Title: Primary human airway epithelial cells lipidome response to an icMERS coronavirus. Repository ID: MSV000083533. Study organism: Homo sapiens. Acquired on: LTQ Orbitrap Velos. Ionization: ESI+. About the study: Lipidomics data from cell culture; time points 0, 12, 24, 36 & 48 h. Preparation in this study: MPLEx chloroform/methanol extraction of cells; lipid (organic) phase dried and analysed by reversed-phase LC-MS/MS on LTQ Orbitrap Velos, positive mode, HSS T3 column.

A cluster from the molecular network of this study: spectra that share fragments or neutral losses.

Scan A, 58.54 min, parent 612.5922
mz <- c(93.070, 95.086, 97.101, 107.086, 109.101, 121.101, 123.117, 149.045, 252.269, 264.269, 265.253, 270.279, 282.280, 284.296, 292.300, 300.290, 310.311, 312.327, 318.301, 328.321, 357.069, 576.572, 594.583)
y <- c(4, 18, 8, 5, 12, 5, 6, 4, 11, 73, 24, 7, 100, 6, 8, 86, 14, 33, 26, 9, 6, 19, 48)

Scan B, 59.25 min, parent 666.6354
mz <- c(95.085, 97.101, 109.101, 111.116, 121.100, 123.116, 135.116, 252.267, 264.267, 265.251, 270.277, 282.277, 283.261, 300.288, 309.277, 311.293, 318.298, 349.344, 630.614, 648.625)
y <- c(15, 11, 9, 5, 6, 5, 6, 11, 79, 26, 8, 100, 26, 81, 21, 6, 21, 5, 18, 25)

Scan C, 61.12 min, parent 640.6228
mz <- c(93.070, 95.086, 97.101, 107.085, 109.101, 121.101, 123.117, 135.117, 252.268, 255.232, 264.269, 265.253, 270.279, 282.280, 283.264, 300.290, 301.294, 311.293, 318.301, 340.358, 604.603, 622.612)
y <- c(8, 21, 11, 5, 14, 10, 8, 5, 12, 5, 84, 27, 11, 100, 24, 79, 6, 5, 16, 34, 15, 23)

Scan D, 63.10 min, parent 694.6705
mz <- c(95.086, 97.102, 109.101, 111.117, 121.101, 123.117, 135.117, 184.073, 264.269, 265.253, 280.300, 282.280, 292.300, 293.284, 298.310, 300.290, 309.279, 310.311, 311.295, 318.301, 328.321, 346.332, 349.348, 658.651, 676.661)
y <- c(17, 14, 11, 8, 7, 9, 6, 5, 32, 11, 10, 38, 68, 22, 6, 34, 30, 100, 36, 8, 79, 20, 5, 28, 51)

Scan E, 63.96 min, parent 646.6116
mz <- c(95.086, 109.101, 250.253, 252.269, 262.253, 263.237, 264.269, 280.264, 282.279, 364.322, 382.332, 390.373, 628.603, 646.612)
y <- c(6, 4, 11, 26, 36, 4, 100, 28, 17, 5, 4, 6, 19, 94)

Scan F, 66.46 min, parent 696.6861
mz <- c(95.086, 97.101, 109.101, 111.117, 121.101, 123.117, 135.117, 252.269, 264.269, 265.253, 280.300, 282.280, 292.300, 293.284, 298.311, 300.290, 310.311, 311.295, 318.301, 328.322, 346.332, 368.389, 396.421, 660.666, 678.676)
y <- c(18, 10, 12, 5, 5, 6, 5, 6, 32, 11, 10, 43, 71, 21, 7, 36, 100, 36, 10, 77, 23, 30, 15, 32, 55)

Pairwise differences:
C vs A: delta m/z 28.031, +C2H4
B vs C: delta m/z 26.013, +C2H2
D vs B: delta m/z 28.035, +C2H4
B vs E: delta m/z 20.024, +H4O
F vs D: delta m/z 2.016, +H2

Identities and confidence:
A: Ion C38H78NO4+, likely [M+H]+ of C38H77NO4; structure open. (p = 0.97)
C: Peaks explained: 300.290 C18H38NO2+, 282.280 C18H36NO+, 264.269 C18H34N+. Ion C40H82NO4+, likely [M+H]+ of C40H81NO4; structure open. (p = 0.95)
B: Lipid Cer 42:1;O3 (C42H83NO4, [M+H]+), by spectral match.
D: Ion C44H88NO4+, likely [M+H]+ of C44H87NO4; structure open.
E: Fragments are those of a ceramide. Mass fits Cer 42:3;O2, C42H79NO3, as [M+H]+. Only the total of carbons and double bonds is known.
F: Ion formula C44H90NO4+; adduct and structure open. (p = 0.98)
